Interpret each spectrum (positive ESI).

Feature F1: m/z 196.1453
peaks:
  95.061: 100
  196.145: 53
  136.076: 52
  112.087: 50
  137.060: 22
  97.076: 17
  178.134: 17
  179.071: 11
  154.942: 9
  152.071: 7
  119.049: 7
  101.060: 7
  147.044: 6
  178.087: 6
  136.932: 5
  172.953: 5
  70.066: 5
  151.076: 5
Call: Likely formula C10H17N3O ([M+H]+, ion C10H18N3O+). Likely class: Fatty Acyls. Eluted at 43 s.
Peak assignments: 196.145 = C10H18N3O+ precursor; 178.134 = C10H16N3+ (H2O lost); 136.076 = C8H10NO+ (C2H8N2 lost); 112.087 = C5H10N3+ (C5H8O lost); 97.076 = C5H9N2+ (C5H9NO lost); 95.061 = C5H7N2+ (C5H11NO lost); 70.066 = C4H8N+ (C6H10N2O lost)

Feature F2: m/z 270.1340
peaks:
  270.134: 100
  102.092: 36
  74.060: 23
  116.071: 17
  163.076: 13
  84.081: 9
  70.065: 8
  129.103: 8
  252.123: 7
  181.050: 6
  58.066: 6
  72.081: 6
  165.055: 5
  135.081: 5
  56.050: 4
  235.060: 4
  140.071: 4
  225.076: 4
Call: The ion is C13H20NO5+. Eluted at 59 s.
Peak assignments: 270.134 = C13H20NO5+ precursor; 252.123 = C13H18NO4+ (H2O lost); 225.076 = C11H13O5+ (C2H7N lost); 181.050 = C9H9O4+ (C4H11NO lost); 165.055 = C9H9O3+ (C4H11NO2 lost); 163.076 = C10H11O2+ (C3H9NO3 lost); 140.071 = C7H10NO2+ (C6H10O3 lost); 135.081 = C9H11O+ (C4H9NO4 lost); 116.071 = C5H10NO2+ (C8H10O3 lost); 102.092 = C5H12NO+ (C8H8O4 lost); 84.081 = C5H10N+ (C8H10O5 lost); 74.060 = C3H8NO+ (C10H12O4 lost); 72.081 = C4H10N+ (C9H10O5 lost); 70.065 = C4H8N+; 58.066 = C3H8N+; 56.050 = C3H6N+

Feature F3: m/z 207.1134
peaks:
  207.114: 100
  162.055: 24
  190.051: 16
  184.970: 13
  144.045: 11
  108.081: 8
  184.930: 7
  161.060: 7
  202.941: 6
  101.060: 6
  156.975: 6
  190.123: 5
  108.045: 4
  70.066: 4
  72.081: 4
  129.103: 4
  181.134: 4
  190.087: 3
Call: The ion is C11H15N2O2+. Eluted at 42 s.
Peak assignments: 207.114 = C11H15N2O2+ precursor; 190.087 = C11H12NO2+ (NH3 lost); 162.055 = C9H8NO2+ (C2H7N lost); 161.060 = C10H9O2+ (CH6N2 lost); 144.045 = C9H6NO+ (C2H9NO lost); 108.081 = C7H10N+ (C4H5NO2 lost); 108.045 = C6H6NO+ (C5H9NO lost); 101.060 = C5H9O2+ (C6H6N2 lost); 72.081 = C4H10N+ (C7H5NO2 lost); 70.066 = C4H8N+ (C7H7NO2 lost)

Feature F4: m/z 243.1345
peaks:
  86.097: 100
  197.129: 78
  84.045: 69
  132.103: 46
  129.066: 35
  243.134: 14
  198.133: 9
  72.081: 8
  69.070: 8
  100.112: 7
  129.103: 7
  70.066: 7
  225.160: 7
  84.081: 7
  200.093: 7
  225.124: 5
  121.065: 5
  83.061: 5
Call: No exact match. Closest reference: Pyroglutamylvaline, CC(C)C(NC(=O)C1CCC(=O)N1)C(=O)O ([M+H]+ 229.1183), shifted by +14.0157 (+CH2). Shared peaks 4, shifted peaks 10. Ion C11H19N2O4+, neutral C11H18N2O4. Reads as one more CH2 (methylated form or homolog). Treat the relationship as a lead only. Eluted at 37 s.
Peak assignments: 243.134 = C11H19N2O4+ precursor; 225.124 = C11H17N2O3+ (H2O lost); 197.129 = C10H17N2O2+ (CH2O2 lost); 132.103 = C6H14NO2+ (C5H5NO2 lost); 129.066 = C5H9N2O2+ (C6H10O2 lost); 100.112 = C6H14N+ (C5H5NO4 lost); 86.097 = C5H12N+ (C6H7NO4 lost); 84.081 = C5H10N+ (C6H9NO4 lost); 84.045 = C4H6NO+ (C7H13NO3 lost); 72.081 = C4H10N+ (C7H9NO4 lost); 70.066 = C4H8N+ (C7H11NO4 lost); 69.070 = C5H9+ (C6H10N2O4 lost)

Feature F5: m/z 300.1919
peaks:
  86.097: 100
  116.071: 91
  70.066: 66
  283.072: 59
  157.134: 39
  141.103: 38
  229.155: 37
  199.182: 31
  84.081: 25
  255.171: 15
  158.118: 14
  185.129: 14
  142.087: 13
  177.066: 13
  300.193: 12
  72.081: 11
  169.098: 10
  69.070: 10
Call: Likely formula C14H25N3O4 ([M+H]+, ion C14H26N3O4+). Likely class: Carboxylic acids and derivatives. Eluted at 83 s.
Peak assignments: 300.193 = C14H26N3O4+ precursor; 255.171 = C13H23N2O3+ (CH3NO lost); 229.155 = C11H21N2O3+ (C3H5NO lost); 199.182 = C11H23N2O+ (C3H3NO3 lost); 185.129 = C9H17N2O2+ (C5H9NO2 lost); 169.098 = C8H13N2O2+ (C6H13NO2 lost); 158.118 = C8H16NO2+ (C6H10N2O2 lost); 157.134 = C8H17N2O+ (C6H9NO3 lost); 142.087 = C7H12NO2+ (C7H14N2O2 lost); 141.103 = C7H13N2O+ (C7H13NO3 lost); 116.071 = C5H10NO2+ (C9H16N2O2 lost); 86.097 = C5H12N+; 84.081 = C5H10N+; 72.081 = C4H10N+; 70.066 = C4H8N+; 69.070 = C5H9+
Possible structures for C14H25N3O4 [M+H]+ (probability): 0.50 Ala-Ile-Pro, CCC(C)C(NC(=O)C(C)N)C(=O)N1CCCC1C(=O)O; 0.04 Ala-Leu-Pro, CC(C)CC(NC(=O)C(C)N)C(=O)N1CCCC1C(=O)O; 0.03 Leu-Ala-Pro, CC(C)CC(N)C(=O)NC(C)C(=O)N1CCCC1C(=O)O; 0.43 other

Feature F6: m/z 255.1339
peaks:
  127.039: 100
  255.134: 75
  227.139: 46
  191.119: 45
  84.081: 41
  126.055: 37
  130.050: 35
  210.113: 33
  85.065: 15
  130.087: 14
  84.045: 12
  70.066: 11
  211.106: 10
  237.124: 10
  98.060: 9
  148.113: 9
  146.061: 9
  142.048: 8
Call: The ion is C12H19N2O4+. Likely class: Carboxylic acids and derivatives. Eluted at 41 s.
Peak assignments: 255.134 = C12H19N2O4+ precursor; 237.124 = C12H17N2O3+ (H2O lost); 227.139 = C11H19N2O3+ (CO lost); 210.113 = C11H16NO3+ (CH3NO lost); 191.119 = C11H15N2O+ (CH2O2 + H2O lost); 148.113 = C10H14N+ (C2H5NO4 lost); 146.061 = C9H8NO+ (C3H11NO3 lost); 130.087 = C6H12NO2+ (C6H7NO2 lost); 130.050 = C5H8NO3+ (C7H11NO lost); 127.039 = C6H7O3+ (C6H12N2O lost); 126.055 = C6H8NO2+ (C6H11NO2 lost); 98.060 = C5H8NO+ (C7H11NO3 lost); 85.065 = C5H9O+ (C7H10N2O3 lost); 84.081 = C5H10N+ (C7H9NO4 lost); 84.045 = C4H6NO+ (C8H13NO3 lost); 70.066 = C4H8N+ (C8H11NO4 lost)

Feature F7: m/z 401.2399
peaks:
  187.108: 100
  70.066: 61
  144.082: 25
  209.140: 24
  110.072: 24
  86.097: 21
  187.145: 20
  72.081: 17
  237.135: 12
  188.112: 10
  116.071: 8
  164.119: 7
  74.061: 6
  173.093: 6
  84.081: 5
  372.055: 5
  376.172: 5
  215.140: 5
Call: Likely formula C18H32N4O6 ([M+H]+, ion C18H33N4O6+). Likely class: Polypeptides. Eluted at 85 s.
Peak assignments: 237.135 = C11H17N4O2+ (C7H16O4 lost); 215.140 = C10H19N2O3+ (C8H14N2O3 lost); 209.140 = C10H17N4O+ (C8H16O5 lost); 187.145 = C9H19N2O2+; 187.108 = C8H15N2O3+; 173.093 = C7H13N2O3+; 164.119 = C9H14N3+; 144.082 = C10H10N+; 116.071 = C5H10NO2+; 110.072 = C5H8N3+; 86.097 = C5H12N+; 84.081 = C5H10N+; 74.061 = C3H8NO+; 72.081 = C4H10N+; 70.066 = C4H8N+
Possible structures for C18H32N4O6 [M+H]+ (probability): 0.08 CCC(C)C(NC(=O)C(N)C(C)O)C(=O)N1CCCC1C(=O)NC(C)C(=O)O (in silico); 0.06 CC(C)CC(NC(=O)C(N)C(C)O)C(=O)N1CCCC1C(=O)NC(C)C(=O)O (in silico); 0.86 other

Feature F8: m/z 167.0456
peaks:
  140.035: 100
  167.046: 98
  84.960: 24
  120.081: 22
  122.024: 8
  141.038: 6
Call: Likely formula C7H6N2O3 ([M+H]+, ion C7H7N2O3+). Likely class: Pyridines and derivatives. Eluted at 45 s.
Peak assignments: 167.046 = C7H7N2O3+ precursor; 140.035 = C6H6NO3+ (HCN lost); 122.024 = C6H4NO2+ (CH3NO lost)
Possible structures for C7H6N2O3 [M+H]+ (probability): 0.12 6-carbamoylpyridine-2-carboxylic acid, NC(=O)c1cccc(C(=O)O)n1; 0.08 2-carbamoylpyridine-4-carboxylic acid, NC(=O)c1cc(C(=O)O)ccn1; 0.80 other

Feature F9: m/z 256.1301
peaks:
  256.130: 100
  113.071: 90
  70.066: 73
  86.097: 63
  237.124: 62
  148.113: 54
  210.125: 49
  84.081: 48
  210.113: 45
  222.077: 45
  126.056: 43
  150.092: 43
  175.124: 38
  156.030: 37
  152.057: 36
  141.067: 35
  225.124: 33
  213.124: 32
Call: Likely formula C11H17N3O4 ([M+H]+, ion C11H18N3O4+). Eluted at 52 s.
Peak assignments: 256.130 = C11H18N3O4+ precursor; 213.124 = C10H17N2O3+ (HNCO lost); 210.125 = C10H16N3O2+ (CH2O2 lost); 156.030 = C6H6NO4+ (C5H12N2 lost); 150.092 = C9H12NO+ (C2H6N2O3 lost); 148.113 = C10H14N+ (CH4N2O4 lost); 141.067 = C6H9N2O2+ (C5H9NO2 lost); 126.056 = C6H8NO2+ (C5H10N2O2 lost); 113.071 = C5H9N2O+ (C6H9NO3 lost); 86.097 = C5H12N+ (C6H6N2O4 lost); 84.081 = C5H10N+ (C6H8N2O4 lost); 70.066 = C4H8N+ (C7H10N2O4 lost)

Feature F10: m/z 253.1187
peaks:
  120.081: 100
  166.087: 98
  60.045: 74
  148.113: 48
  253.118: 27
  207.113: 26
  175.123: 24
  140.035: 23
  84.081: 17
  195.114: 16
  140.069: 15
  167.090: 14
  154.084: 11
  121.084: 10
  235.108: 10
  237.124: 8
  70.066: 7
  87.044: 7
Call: C12H16N2O4, [M+H]+: Ser-phe or an isomer (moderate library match). NC(CO)C(=O)NC(Cc1ccccc1)C(=O)O. (Carboxylic acids and derivatives). Eluted at 50 s.
Peak assignments: 253.118 = C12H17N2O4+ precursor; 235.108 = C12H15N2O3+ (H2O lost); 207.113 = C11H15N2O2+ (CH2O2 lost); 195.114 = C10H15N2O2+ (C2H2O2 lost); 166.087 = C9H12NO2+ (C3H5NO2 lost); 120.081 = C8H10N+ (C4H7NO4 lost); 84.081 = C5H10N+ (C7H7NO4 lost); 70.066 = C4H8N+ (C8H9NO4 lost); 60.045 = C2H6NO+ (C10H11NO3 lost)

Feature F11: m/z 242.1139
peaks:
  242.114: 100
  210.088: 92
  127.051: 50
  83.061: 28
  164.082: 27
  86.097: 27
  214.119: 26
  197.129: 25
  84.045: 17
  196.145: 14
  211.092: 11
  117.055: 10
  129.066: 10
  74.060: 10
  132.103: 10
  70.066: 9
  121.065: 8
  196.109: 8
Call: Likely formula C10H15N3O4 ([M+H]+, ion C10H16N3O4+). Eluted at 33 s.
Peak assignments: 242.114 = C10H16N3O4+ precursor; 214.119 = C9H16N3O3+ (CO lost); 210.088 = C9H12N3O3+ (CH4O lost); 196.109 = C9H14N3O2+ (CH2O2 lost); 164.082 = C8H10N3O+ (C2H6O3 lost); 132.103 = C6H14NO2+ (C4H2N2O2 lost); 129.066 = C5H9N2O2+ (C5H7NO2 lost); 127.051 = C5H7N2O2+ (C5H9NO2 lost); 121.065 = C8H9O+ (C2H7N3O3 lost); 117.055 = C5H9O3+ (C5H7N3O lost); 86.097 = C5H12N+ (C5H4N2O4 lost); 84.045 = C4H6NO+ (C6H10N2O3 lost); 83.061 = C4H7N2+ (C6H9NO4 lost); 74.060 = C3H8NO+ (C7H8N2O3 lost); 70.066 = C4H8N+ (C6H8N2O4 lost)
Possible structures for C10H15N3O4 [M+H]+ (probability): 0.34 COCCC(=O)NC(Cc1cnc[nH]1)C(=O)O; 0.04 2-imino-3-methylene-5-(carboxy-threoninyl)pyrrolidine, C=C1CC(C(=O)NC(C(=O)O)C(C)O)NC1=N; 0.62 other

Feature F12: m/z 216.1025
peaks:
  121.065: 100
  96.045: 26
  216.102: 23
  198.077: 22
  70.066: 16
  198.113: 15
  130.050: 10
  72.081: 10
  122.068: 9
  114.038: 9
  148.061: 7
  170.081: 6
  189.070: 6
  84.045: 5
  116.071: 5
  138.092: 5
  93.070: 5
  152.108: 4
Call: The ion is C13H14NO2+. Eluted at 50 s.
Peak assignments: 216.102 = C13H14NO2+ precursor; 121.065 = C8H9O+ (C5H5NO lost); 116.071 = C5H10NO2+ (C8H4 lost); 96.045 = C5H6NO+ (C8H8O lost); 93.070 = C7H9+ (C6H5NO2 lost); 84.045 = C4H6NO+ (C9H8O lost); 70.066 = C4H8N+ (C9H6O2 lost)

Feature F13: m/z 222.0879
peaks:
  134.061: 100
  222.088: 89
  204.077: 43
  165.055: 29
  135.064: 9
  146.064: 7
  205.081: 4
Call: The ion is C10H12N3O3+. Eluted at 46 s.
Peak assignments: 222.088 = C10H12N3O3+ precursor; 204.077 = C10H10N3O2+ (H2O lost); 165.055 = C9H9O3+ (CH3N3 lost); 134.061 = C8H8NO+ (C2H4N2O2 lost)
Possible structures for C10H11N3O3 [M+H]+ (probability): 0.17 phorbatopsin B, NC1=NC(=O)C(C(O)c2ccc(O)cc2)N1; 0.03 CN1C(=Cc2ccc(CO)o2)C(=O)N=C1N (in silico); 0.80 other

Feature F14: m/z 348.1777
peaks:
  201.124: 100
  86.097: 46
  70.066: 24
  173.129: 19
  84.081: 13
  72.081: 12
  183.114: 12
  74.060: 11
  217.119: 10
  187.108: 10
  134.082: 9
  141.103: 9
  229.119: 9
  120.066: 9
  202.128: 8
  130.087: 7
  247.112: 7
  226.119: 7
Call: Likely formula C14H25N3O7 ([M+H]+, ion C14H26N3O7+). Likely class: Polypeptides. Eluted at 38 s.
Peak assignments: 229.119 = C10H17N2O4+ (C4H9NO3 lost); 226.119 = C10H16N3O3+ (C4H10O4 lost); 217.119 = C9H17N2O4+ (C5H9NO3 lost); 201.124 = C9H17N2O3+ (C5H9NO4 lost); 187.108 = C8H15N2O3+ (C6H11NO4 lost); 183.114 = C9H15N2O2+ (C5H11NO5 lost); 173.129 = C8H17N2O2+ (C6H9NO5 lost); 141.103 = C7H13N2O+; 134.082 = C5H12NO3+; 130.087 = C6H12NO2+; 120.066 = C4H10NO3+; 86.097 = C5H12N+; 84.081 = C5H10N+; 74.060 = C3H8NO+; 72.081 = C4H10N+; 70.066 = C4H8N+
Possible structures for C14H25N3O7 [M+H]+ (probability): 0.13 Asp-Leu-Thr, CC(C)CC(NC(=O)C(N)CC(=O)O)C(=O)NC(C(=O)O)C(C)O; 0.07 Asp-Ile-Thr, CCC(C)C(NC(=O)C(N)CC(=O)O)C(=O)NC(C(=O)O)C(C)O; 0.80 other

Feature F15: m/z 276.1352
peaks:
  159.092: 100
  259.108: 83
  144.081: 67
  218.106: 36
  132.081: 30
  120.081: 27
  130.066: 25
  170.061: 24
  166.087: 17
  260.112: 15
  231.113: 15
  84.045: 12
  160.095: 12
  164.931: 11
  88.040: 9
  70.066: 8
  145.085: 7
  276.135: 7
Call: The ion is C14H18N3O3+. Likely class: Carboxylic acids and derivatives. Eluted at 74 s.
Peak assignments: 276.135 = C14H18N3O3+ precursor; 259.108 = C14H15N2O3+ (NH3 lost); 231.113 = C13H15N2O2+ (CH3NO lost); 218.106 = C12H14N2O2+•; 170.061 = C11H8NO+ (C3H10N2O2 lost); 166.087 = C9H12NO2+ (C5H6N2O lost); 159.092 = C10H11N2+ (C4H7NO3 lost); 144.081 = C10H10N+ (C4H8N2O3 lost); 132.081 = C9H10N+ (C5H8N2O3 lost); 130.066 = C9H8N+ (C5H10N2O3 lost); 120.081 = C8H10N+ (C6H8N2O3 lost); 88.040 = C3H6NO2+ (C11H12N2O lost); 84.045 = C4H6NO+ (C10H12N2O2 lost); 70.066 = C4H8N+

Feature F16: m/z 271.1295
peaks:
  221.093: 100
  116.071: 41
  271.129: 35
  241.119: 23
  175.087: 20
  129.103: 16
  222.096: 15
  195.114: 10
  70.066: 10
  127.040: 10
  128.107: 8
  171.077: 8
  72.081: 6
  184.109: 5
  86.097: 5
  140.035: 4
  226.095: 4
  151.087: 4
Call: Likely formula C12H18N2O5 ([M+H]+, ion C12H19N2O5+). Eluted at 44 s.
Peak assignments: 271.129 = C12H19N2O5+ precursor; 241.119 = C11H17N2O4+ (CH2O lost); 221.093 = C11H13N2O3+ (CH6O2 lost); 195.114 = C10H15N2O2+ (C2H4O3 lost); 175.087 = C10H11N2O+ (C2H8O4 lost); 171.077 = C7H11N2O3+ (C5H8O2 lost); 151.087 = C8H11N2O+ (C4H8O4 lost); 140.035 = C6H6NO3+ (C6H13NO2 lost); 129.103 = C6H13N2O+ (C6H6O4 lost); 128.107 = C7H14NO+ (C5H5NO4 lost); 127.040 = C6H7O3+ (C6H12N2O2 lost); 116.071 = C5H10NO2+ (C7H9NO3 lost); 86.097 = C5H12N+ (C7H7NO5 lost); 72.081 = C4H10N+ (C8H9NO5 lost); 70.066 = C4H8N+

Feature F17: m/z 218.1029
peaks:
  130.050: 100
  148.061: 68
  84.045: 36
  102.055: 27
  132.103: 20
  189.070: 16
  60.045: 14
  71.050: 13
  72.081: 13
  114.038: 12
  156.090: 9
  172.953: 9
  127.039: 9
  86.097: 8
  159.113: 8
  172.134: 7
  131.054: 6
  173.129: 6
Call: Likely formula C9H15NO5 ([M+H]+, ion C9H16NO5+). Likely class: Carboxylic acids and derivatives. Eluted at 44 s.
Peak assignments: 148.061 = C5H10NO4+ (C4H6O lost); 132.103 = C6H14NO2+ (C3H2O3 lost); 130.050 = C5H8NO3+ (C4H8O2 lost); 127.039 = C6H7O3+ (C3H9NO2 lost); 102.055 = C4H8NO2+ (C5H8O3 lost); 86.097 = C5H12N+ (C4H4O5 lost); 84.045 = C4H6NO+ (C5H10O4 lost); 72.081 = C4H10N+ (C5H6O5 lost); 71.050 = C4H7O+ (C5H9NO4 lost); 60.045 = C2H6NO+ (C7H10O4 lost)
Possible structures for C9H15NO5 [M+H]+ (probability): 0.41 2-(butanoylamino)pentanedioic acid, CCCC(=O)NC(CCC(=O)O)C(=O)O; 0.59 other

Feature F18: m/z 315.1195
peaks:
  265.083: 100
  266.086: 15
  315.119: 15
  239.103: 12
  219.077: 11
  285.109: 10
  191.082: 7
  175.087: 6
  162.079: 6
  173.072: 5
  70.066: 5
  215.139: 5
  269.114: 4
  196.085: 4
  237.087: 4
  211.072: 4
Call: Likely formula C13H18N2O7 ([M+H]+, ion C13H19N2O7+). Likely class: Carboxylic acids and derivatives. Eluted at 71 s.
Peak assignments: 315.119 = C13H19N2O7+ precursor; 285.109 = C12H17N2O6+ (CH2O lost); 269.114 = C12H17N2O5+ (CH2O2 lost); 265.083 = C12H13N2O5+ (CH6O2 lost); 239.103 = C11H15N2O4+ (C2H4O3 lost); 237.087 = C11H13N2O4+ (C2H6O3 lost); 219.077 = C11H11N2O3+ (C2H8O4 lost); 215.139 = C10H19N2O3+ (C3O4 lost); 211.072 = C9H11N2O4+ (C4H8O3 lost); 191.082 = C10H11N2O2+ (C3H8O5 lost); 175.087 = C10H11N2O+ (C3H8O6 lost); 173.072 = C10H9N2O+ (C3H10O6 lost); 70.066 = C4H8N+
Possible structures for C13H18N2O7 [M+H]+ (probability): 0.11 COC1=C(NC(CO)C(=O)O)C=C(CO)CC1=NCC(=O)O (in silico); 0.89 other

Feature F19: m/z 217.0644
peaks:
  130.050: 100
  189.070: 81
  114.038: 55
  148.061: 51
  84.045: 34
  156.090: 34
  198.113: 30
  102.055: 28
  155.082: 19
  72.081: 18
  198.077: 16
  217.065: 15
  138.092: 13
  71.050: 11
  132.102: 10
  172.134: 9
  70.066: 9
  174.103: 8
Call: Tentative composition C8H13N2O3S+. Eluted at 43 s.
Peak assignments: 217.065 = C8H13N2O3S+ precursor; 189.070 = C7H13N2O2S+ (CO lost); 155.082 = C7H11N2O2+ (CH2OS lost); 138.092 = C8H12NO+ (HNO2S lost); 130.050 = C5H8NO3+ (C3H5NS lost); 114.038 = C5H8NS+ (C3H5NO3 lost); 102.055 = C4H8NO2+ (C4H5NOS lost); 84.045 = C4H6NO+ (C4H7NO2S lost); 72.081 = C4H10N+ (C4H3NO3S lost); 71.050 = C4H7O+ (C4H6N2O2S lost); 70.066 = C4H8N+ (C4H5NO3S lost)

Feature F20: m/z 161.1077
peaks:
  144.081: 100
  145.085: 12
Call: Likely formula C10H12N2 ([M+H]+, ion C10H13N2+). Likely class: Indoles and derivatives. Eluted at 83 s.
Peak assignments: 144.081 = C10H10N+ (NH3 lost)
Possible structures for C10H12N2 [M+H]+ (probability): 0.20 Tryptamine, NCCc1c[nH]c2ccccc12; 0.80 other

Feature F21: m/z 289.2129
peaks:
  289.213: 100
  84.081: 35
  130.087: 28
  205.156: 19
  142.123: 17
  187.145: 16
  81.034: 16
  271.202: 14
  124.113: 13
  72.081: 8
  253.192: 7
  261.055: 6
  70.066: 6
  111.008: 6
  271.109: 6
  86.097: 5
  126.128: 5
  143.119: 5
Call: Likely formula C14H28N2O4 ([M+H]+, ion C14H29N2O4+). Eluted at 69 s.
Peak assignments: 289.213 = C14H29N2O4+ precursor; 271.202 = C14H27N2O3+ (H2O lost); 253.192 = C14H25N2O2+ (2 H2O lost); 205.156 = C9H21N2O3+ (C5H8O lost); 187.145 = C9H19N2O2+ (C5H10O2 lost); 143.119 = C7H15N2O+ (C7H14O3 lost); 142.123 = C8H16NO+ (C6H13NO3 lost); 130.087 = C6H12NO2+ (C8H17NO2 lost); 126.128 = C8H16N+ (C6H13NO4 lost); 124.113 = C8H14N+ (C6H15NO4 lost); 111.008 = C5H3O3+ (C9H26N2O lost); 86.097 = C5H12N+; 84.081 = C5H10N+; 81.034 = C5H5O+; 72.081 = C4H10N+; 70.066 = C4H8N+

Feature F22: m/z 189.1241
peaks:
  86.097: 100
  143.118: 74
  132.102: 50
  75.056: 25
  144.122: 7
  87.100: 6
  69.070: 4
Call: Likely formula C8H16N2O3 ([M+H]+, ion C8H17N2O3+). Likely class: Carboxylic acids and derivatives. Eluted at 33 s.
Peak assignments: 143.118 = C7H15N2O+ (CH2O2 lost); 132.102 = C6H14NO2+ (C2H3NO lost); 86.097 = C5H12N+ (C3H5NO3 lost); 75.056 = C2H7N2O+ (C6H10O2 lost); 69.070 = C5H9+ (C3H8N2O3 lost)
Possible structures for C8H16N2O3 [M+H]+ (probability): 0.15 Gly-Ile, CCC(C)C(NC(=O)CN)C(=O)O; 0.12 Gly-Leu, CC(C)CC(NC(=O)CN)C(=O)O; 0.73 other

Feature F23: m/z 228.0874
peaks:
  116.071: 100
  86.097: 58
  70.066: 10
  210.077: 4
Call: Likely formula C10H13NO5 ([M+H]+, ion C10H14NO5+). Likely class: Carboxylic acids and derivatives. Eluted at 60 s.
Peak assignments: 210.077 = C10H12NO4+ (H2O lost); 116.071 = C5H10NO2+ (C5H4O3 lost); 70.066 = C4H8N+ (C6H6O5 lost)

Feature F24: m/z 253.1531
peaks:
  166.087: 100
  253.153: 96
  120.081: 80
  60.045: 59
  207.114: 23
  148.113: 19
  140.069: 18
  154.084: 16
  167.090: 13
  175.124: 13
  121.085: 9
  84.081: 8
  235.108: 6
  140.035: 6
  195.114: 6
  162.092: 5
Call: Likely formula C11H22N2O3 ([M+Na]+, ion C11H22N2NaO3+). Likely class: Carboxylic acids and derivatives. Eluted at 51 s.
Peak assignments: 253.153 = C11H22N2NaO3+ precursor; 175.124 = C11H15N2+ (H7NaO3 lost); 166.087 = C9H12NO2+ (C2H10NNaO lost); 162.092 = C10H12NO+ (CH10NNaO2 lost); 154.084 = C6H13NNaO2+ (C5H9NO lost); 148.113 = C10H14N+ (CH8NNaO3 lost); 140.069 = C5H11NNaO2+ (C6H11NO lost); 120.081 = C8H10N+ (C3H12NNaO3 lost); 84.081 = C5H10N+ (C6H12NNaO3 lost); 60.045 = C2H6NO+ (C9H16NNaO2 lost)
Possible structures for C11H22N2O3 [M+Na]+ (probability): 0.05 ValylIsoleucine, CCC(C)C(NC(=O)C(N)C(C)C)C(=O)O; 0.04 Valylleucine, CC(C)CC(NC(=O)C(N)C(C)C)C(=O)O; 0.03 H-Ile-Val-OH, CCC(C)C(N)C(=O)NC(C(=O)O)C(C)C; 0.03 Leucylvaline, CC(C)CC(N)C(=O)NC(C(=O)O)C(C)C; 0.85 other

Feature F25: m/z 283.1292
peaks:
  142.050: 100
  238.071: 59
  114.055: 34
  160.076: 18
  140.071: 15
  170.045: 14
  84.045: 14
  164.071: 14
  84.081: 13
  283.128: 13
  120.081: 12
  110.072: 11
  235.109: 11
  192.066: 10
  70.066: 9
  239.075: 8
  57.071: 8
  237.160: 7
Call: The ion is C13H19N2O5+. Eluted at 60 s.
Peak assignments: 283.128 = C13H19N2O5+ precursor; 238.071 = C11H12NO5+ (C2H7N lost); 235.109 = C12H15N2O3+ (CH4O2 lost); 192.066 = C10H10NO3+ (C3H9NO2 lost); 170.045 = C7H8NO4+ (C6H11NO lost); 164.071 = C9H10NO2+ (C4H9NO3 lost); 160.076 = C10H10NO+ (C3H9NO4 lost); 142.050 = C6H8NO3+ (C7H11NO2 lost); 140.071 = C7H10NO2+ (C6H9NO3 lost); 120.081 = C8H10N+ (C5H9NO5 lost); 114.055 = C5H8NO2+ (C8H11NO3 lost); 84.081 = C5H10N+ (C8H9NO5 lost); 84.045 = C4H6NO+ (C9H13NO4 lost); 70.066 = C4H8N+; 57.071 = C4H9+

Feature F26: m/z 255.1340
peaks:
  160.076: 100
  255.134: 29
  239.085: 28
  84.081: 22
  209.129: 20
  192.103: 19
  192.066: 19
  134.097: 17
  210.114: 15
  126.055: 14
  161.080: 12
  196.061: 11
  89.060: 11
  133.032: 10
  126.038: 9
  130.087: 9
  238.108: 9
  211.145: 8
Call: Tentative composition C12H19N2O4+. Eluted at 63 s.
Peak assignments: 255.134 = C12H19N2O4+ precursor; 238.108 = C12H16NO4+ (NH3 lost); 211.145 = C11H19N2O2+ (CO2 lost); 210.114 = C11H16NO3+ (CH3NO lost); 209.129 = C11H17N2O2+ (CH2O2 lost); 196.061 = C9H10NO4+ (C3H9N lost); 192.103 = C11H14NO2+ (CH5NO2 lost); 192.066 = C10H10NO3+ (C2H9NO lost); 160.076 = C10H10NO+ (C2H9NO3 lost); 134.097 = C9H12N+ (C3H7NO4 lost); 130.087 = C6H12NO2+ (C6H7NO2 lost); 126.055 = C6H8NO2+ (C6H11NO2 lost); 89.060 = C4H9O2+ (C8H10N2O2 lost); 84.081 = C5H10N+ (C7H9NO4 lost)

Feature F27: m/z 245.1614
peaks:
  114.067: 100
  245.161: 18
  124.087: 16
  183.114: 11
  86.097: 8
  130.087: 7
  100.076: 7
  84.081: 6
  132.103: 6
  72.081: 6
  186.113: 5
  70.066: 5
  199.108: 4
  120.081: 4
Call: Likely formula C10H20N4O3 ([M+H]+, ion C10H21N4O3+). Likely class: Carboxylic acids and derivatives. Eluted at 74 s.
Peak assignments: 245.161 = C10H21N4O3+ precursor; 199.108 = C9H15N2O3+ (CH6N2 lost); 186.113 = C9H16NO3+ (CH5N3 lost); 183.114 = C9H15N2O2+ (CH6N2O lost); 132.103 = C6H14NO2+ (C4H7N3O lost); 130.087 = C6H12NO2+ (C4H9N3O lost); 124.087 = C6H10N3+ (C4H11NO3 lost); 120.081 = C8H10N+ (C2H11N3O3 lost); 114.067 = C4H8N3O+ (C6H13NO2 lost); 100.076 = C5H10NO+ (C5H11N3O2 lost); 86.097 = C5H12N+ (C5H9N3O3 lost); 84.081 = C5H10N+ (C5H11N3O3 lost); 72.081 = C4H10N+ (C6H11N3O3 lost); 70.066 = C4H8N+ (C6H13N3O3 lost)
Possible structures for C10H20N4O3 [M+H]+ (probability): 0.06 CCC(C)C(NC(=O)CN(C)C(=N)N)C(=O)O; 0.05 CC(C)CC(NC(=O)CN(C)C(=N)N)C(=O)O; 0.89 other

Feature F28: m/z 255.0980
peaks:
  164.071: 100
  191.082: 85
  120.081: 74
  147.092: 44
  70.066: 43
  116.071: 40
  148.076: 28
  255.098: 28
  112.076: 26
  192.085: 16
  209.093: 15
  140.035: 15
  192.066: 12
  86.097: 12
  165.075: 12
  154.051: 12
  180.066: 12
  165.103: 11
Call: The ion is C11H15N2O5+. Likely class: Carboxylic acids and derivatives. Eluted at 76 s.
Peak assignments: 255.098 = C11H15N2O5+ precursor; 209.093 = C10H13N2O3+ (CH2O2 lost); 192.066 = C10H10NO3+ (CH5NO2 lost); 191.082 = C10H11N2O2+ (CH2O2 + H2O lost); 180.066 = C9H10NO3+ (C2H5NO2 lost); 165.103 = C9H13N2O+ (C2H2O4 lost); 164.071 = C9H10NO2+ (C2H5NO3 lost); 154.051 = C7H8NO3+ (C4H7NO2 lost); 148.076 = C9H10NO+ (C2H5NO4 lost); 147.092 = C9H11N2+ (C2H4O5 lost); 140.035 = C6H6NO3+ (C5H9NO2 lost); 120.081 = C8H10N+ (C3H5NO5 lost); 116.071 = C5H10NO2+ (C6H5NO3 lost); 112.076 = C6H10NO+ (C5H5NO4 lost); 86.097 = C5H12N+ (C6H3NO5 lost); 70.066 = C4H8N+ (C7H7NO5 lost)

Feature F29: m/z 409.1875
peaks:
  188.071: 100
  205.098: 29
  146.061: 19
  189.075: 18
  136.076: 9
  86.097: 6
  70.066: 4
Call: The ion is C22H25N4O4+. Likely class: Indoles and derivatives. Eluted at 63 s.
Peak assignments: 205.098 = C11H13N2O2+; 188.071 = C11H10NO2+; 146.061 = C9H8NO+; 136.076 = C8H10NO+; 86.097 = C5H12N+; 70.066 = C4H8N+
Possible structures for C11H12N2O2 [2M+H]+ (probability): 0.30 Tryptophan, NC(Cc1c[nH]c2ccccc12)C(=O)O; 0.70 other

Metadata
Sample origin: Homo sapiens
Mass spectrometer: Q Exactive
Material: feces
Material form: aqueous
Extract: methanol-water (1:1)
Method: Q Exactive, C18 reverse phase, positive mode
Treatment: omnivore diet
Project: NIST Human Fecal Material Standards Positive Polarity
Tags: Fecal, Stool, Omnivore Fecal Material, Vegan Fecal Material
